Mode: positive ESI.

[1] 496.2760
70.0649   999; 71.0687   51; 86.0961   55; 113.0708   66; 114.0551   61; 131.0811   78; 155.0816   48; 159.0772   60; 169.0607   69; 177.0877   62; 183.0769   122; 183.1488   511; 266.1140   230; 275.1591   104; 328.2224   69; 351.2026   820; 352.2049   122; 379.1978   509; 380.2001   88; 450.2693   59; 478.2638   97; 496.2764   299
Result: Ion C23H38N5O7+, likely [M+H]+ of C23H37N5O7; structure open. Likely class: Polypeptides. Eluted at 4.8 min.
Ranked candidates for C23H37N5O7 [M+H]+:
  CCC(C)C(NC(=O)C1CCCN1C(=O)CNC(=O)C1CCC(=O)N1)C(=O)NC(C(=O)O)C(C)C (in silico) (0.08)
  CC(C)CC(NC(=O)C1CCCN1C(=O)CNC(=O)C1CCC(=O)N1)C(=O)NC(C(=O)O)C(C)C (in silico) (0.06)
  not listed (0.86)
Peak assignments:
  70.0649 = C4H8N+
  86.0961 = C5H12N+
  113.0708 = C5H9N2O+
  114.0551 = C5H8NO2+
  155.0816 = C7H11N2O2+
  159.0772 = C6H11N2O3+
  169.0607 = C7H9N2O3+
  177.0877 = C6H13N2O4+
  183.0769 = C8H11N2O3+
  183.1488 = C10H19N2O+
  266.1140 = C12H16N3O4+
  275.1591 = C12H23N2O5+
  328.2224 = C16H30N3O4+
  351.2026 = C17H27N4O4+
  379.1978 = C18H27N4O5+
  450.2693 = C22H36N5O5+
  496.2764 = C23H38N5O7+ (precursor)

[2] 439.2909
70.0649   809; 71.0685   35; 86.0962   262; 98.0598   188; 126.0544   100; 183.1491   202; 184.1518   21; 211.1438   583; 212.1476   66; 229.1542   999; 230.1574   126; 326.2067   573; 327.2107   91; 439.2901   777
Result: Ion C22H39N4O5+, likely [M+H]+ of C22H38N4O5; structure open. Likely class: Polypeptides. Eluted at 4.8 min.
Ranked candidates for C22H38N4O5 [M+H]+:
  CC(C)CC(N)C(=O)N1CCCC1C(=O)N1CCCC1C(=O)NC(CC(C)C)C(=O)O (0.04)
  CCC(C)C(NC(=O)C1CCCN1C(=O)C1CCCN1C(=O)C(N)CC(C)C)C(=O)O (in silico) (0.04)
  CCC(C)C(N)C(=O)N1CCCC1C(=O)N1CCCC1C(=O)NC(C(=O)O)C(C)CC (in silico) (0.03)
  CCC(C)C(N)C(=O)N1CCCC1C(=O)N1CCCC1C(=O)NC(CC(C)C)C(=O)O (in silico) (0.03)
  not listed (0.86)
Peak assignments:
  70.0649 = C4H8N+
  86.0962 = C5H12N+
  98.0598 = C5H8NO+
  126.0544 = C6H8NO2+
  183.1491 = C10H19N2O+
  211.1438 = C11H19N2O2+
  229.1542 = C11H21N2O3+
  326.2067 = C16H28N3O4+
  439.2901 = C22H39N4O5+ (precursor)

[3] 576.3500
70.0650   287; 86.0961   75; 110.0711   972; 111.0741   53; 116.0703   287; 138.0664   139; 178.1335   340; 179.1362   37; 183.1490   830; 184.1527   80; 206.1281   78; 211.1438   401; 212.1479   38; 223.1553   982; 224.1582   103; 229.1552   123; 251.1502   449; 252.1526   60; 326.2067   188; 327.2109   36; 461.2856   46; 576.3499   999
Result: Ion C28H46N7O6+, likely [M+H]+ of C28H45N7O6; structure open. Likely class: Polypeptides. Eluted at 4.7 min.
Ranked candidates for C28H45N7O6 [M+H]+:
  CC(C)CC(NC(=O)C1CCCN1C(=O)C(CC(C)C)NC(=O)C(N)Cc1cnc[nH]1)C(=O)N1CCCC1C(=O)O (0.30)
  CC(C)CC(N)C(=O)NC(Cc1cnc[nH]1)C(=O)N1CCCC1C(=O)NC(CC(C)C)C(=O)N1CCCC1C(=O)O (in silico) (0.04)
  not listed (0.66)
Peak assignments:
  70.0650 = C4H8N+
  86.0961 = C5H12N+
  110.0711 = C5H8N3+
  116.0703 = C5H10NO2+
  138.0664 = C6H8N3O+
  178.1335 = C10H16N3+
  183.1490 = C10H19N2O+
  206.1281 = C11H16N3O+
  211.1438 = C11H19N2O2+
  223.1553 = C11H19N4O+
  229.1552 = C11H21N2O3+
  251.1502 = C12H19N4O2+
  326.2067 = C16H28N3O4+
  461.2856 = C23H37N6O4+
  576.3499 = C28H46N7O6+ (precursor)

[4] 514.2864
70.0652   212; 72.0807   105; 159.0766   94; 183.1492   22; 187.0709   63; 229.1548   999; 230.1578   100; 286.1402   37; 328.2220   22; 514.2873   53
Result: Ion C23H40N5O8+, likely [M+H]+ of C23H39N5O8; structure open. Eluted at 4.5 min.
Peak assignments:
  70.0652 = C4H8N+
  72.0807 = C4H10N+
  159.0766 = C6H11N2O3+
  187.0709 = C7H11N2O4+
  229.1548 = C11H21N2O3+
  514.2873 = C23H40N5O8+ (precursor)

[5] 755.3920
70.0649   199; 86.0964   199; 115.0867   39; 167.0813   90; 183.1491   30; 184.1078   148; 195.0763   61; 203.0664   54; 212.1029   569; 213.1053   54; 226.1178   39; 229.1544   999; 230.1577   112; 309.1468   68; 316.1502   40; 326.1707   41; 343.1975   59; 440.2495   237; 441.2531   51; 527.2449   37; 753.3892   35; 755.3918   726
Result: Ion C33H55N8O12+, likely [M+H]+ of C33H54N8O12; structure open. Eluted at 5.1 min.
Peak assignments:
  70.0649 = C4H8N+
  86.0964 = C5H12N+
  167.0813 = C8H11N2O2+
  184.1078 = C8H14N3O2+
  195.0763 = C9H11N2O3+
  203.0664 = C7H11N2O5+
  212.1029 = C9H14N3O3+
  229.1544 = C11H21N2O3+
  316.1502 = C13H22N3O6+
  326.1707 = C15H24N3O5+

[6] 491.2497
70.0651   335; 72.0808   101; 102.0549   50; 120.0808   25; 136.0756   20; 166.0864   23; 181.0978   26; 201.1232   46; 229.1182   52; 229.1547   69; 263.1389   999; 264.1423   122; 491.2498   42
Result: Composition C24H35N4O7+; not identified further. Likely class: Carboxylic acids and derivatives. Eluted at 4.4 min.
Peak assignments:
  70.0651 = C4H8N+
  72.0808 = C4H10N+
  102.0549 = C4H8NO2+
  201.1232 = C9H17N2O3+
  229.1182 = C10H17N2O4+
  229.1547 = C11H21N2O3+
  263.1389 = C14H19N2O3+
  491.2498 = C24H35N4O7+ (precursor)

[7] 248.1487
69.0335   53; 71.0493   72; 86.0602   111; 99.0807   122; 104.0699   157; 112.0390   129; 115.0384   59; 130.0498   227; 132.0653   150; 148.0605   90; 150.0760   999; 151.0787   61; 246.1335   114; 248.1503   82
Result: Ion C11H22NO5+, likely [M+H]+ of C11H21NO5; structure open. Eluted at 4.7 min.
Peak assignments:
  69.0335 = C4H5O+
  71.0493 = C4H7O+
  86.0602 = C4H8NO+
  99.0807 = C6H11O+
  104.0699 = C4H10NO2+
  112.0390 = C5H6NO2+
  115.0384 = C5H7O3+
  130.0498 = C5H8NO3+
  132.0653 = C5H10NO3+
  148.0605 = C5H10NO4+
  150.0760 = C5H12NO4+
  248.1503 = C11H22NO5+ (precursor)

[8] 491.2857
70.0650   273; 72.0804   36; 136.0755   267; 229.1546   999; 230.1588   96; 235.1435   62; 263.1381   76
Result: Composition C25H39N4O6+; not identified further. Likely class: Carboxylic acids and derivatives. Eluted at 4.7 min.
Peak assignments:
  70.0650 = C4H8N+
  136.0755 = C8H10NO+
  229.1546 = C11H21N2O3+
  235.1435 = C13H19N2O2+
  263.1381 = C14H19N2O3+

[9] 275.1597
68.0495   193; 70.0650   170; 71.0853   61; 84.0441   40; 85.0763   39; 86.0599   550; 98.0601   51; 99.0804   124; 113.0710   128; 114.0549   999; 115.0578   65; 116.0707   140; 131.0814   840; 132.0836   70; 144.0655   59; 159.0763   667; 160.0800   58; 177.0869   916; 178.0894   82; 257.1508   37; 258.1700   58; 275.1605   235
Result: Composition C12H23N2O5+; not identified further. Likely class: Carboxylic acids and derivatives. Eluted at 5.0 min.
Peak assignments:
  68.0495 = C4H6N+
  70.0650 = C4H8N+
  71.0853 = C5H11+
  86.0599 = C4H8NO+
  98.0601 = C5H8NO+
  99.0804 = C6H11O+
  113.0710 = C5H9N2O+
  114.0549 = C5H8NO2+
  116.0707 = C5H10NO2+
  144.0655 = C6H10NO3+
  159.0763 = C6H11N2O3+
  177.0869 = C6H13N2O4+

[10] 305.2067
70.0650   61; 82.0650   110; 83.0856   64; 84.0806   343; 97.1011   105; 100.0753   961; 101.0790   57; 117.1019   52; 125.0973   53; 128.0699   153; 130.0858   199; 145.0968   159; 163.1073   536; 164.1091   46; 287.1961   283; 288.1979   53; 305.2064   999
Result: Ion C14H29N2O5+, likely [M+H]+ of C14H28N2O5; structure open. Likely class: Carboxylic acids and derivatives. Eluted at 4.6 min.
Peak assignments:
  70.0650 = C4H8N+
  82.0650 = C5H8N+
  83.0856 = C6H11+
  84.0806 = C5H10N+
  97.1011 = C7H13+
  100.0753 = C5H10NO+
  117.1019 = C5H13N2O+
  128.0699 = C6H10NO2+
  130.0858 = C6H12NO2+
  145.0968 = C6H13N2O2+
  163.1073 = C6H15N2O3+
  287.1961 = C14H27N2O4+
  305.2064 = C14H29N2O5+ (precursor)

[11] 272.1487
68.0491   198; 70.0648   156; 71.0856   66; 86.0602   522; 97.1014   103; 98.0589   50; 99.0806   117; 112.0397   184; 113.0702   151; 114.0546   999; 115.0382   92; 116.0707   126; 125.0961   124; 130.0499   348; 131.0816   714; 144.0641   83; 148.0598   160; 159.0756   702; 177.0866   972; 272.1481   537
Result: Composition C13H22NO5+; not identified further. Another ion of the same compound would help confirm this. Eluted at 4.9 min.
Peak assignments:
  68.0491 = C4H6N+
  70.0648 = C4H8N+
  71.0856 = C5H11+
  86.0602 = C4H8NO+
  97.1014 = C7H13+
  99.0806 = C6H11O+
  112.0397 = C5H6NO2+
  114.0546 = C5H8NO2+
  115.0382 = C5H7O3+
  116.0707 = C5H10NO2+
  125.0961 = C8H13O+
  130.0499 = C5H8NO3+
  148.0598 = C5H10NO4+
  272.1481 = C13H22NO5+ (precursor)

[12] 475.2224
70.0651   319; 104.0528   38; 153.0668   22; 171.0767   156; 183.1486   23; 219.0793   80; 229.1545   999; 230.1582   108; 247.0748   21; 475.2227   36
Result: Composition C20H35N4O7S+; not identified further. Eluted at 4.4 min.
Peak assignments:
  70.0651 = C4H8N+
  171.0767 = C7H11N2O3+
  219.0793 = C8H15N2O3S+
  229.1545 = C11H21N2O3+
  475.2227 = C20H35N4O7S+ (precursor)

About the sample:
Species: Burkholderia cenocepacia
Acquired on: impact II
Method: positive mode, impact II
Medium: M9 minimal medium
Strain: K56-2
Genotype: wild type
Extract: C18 SPE
Dataset: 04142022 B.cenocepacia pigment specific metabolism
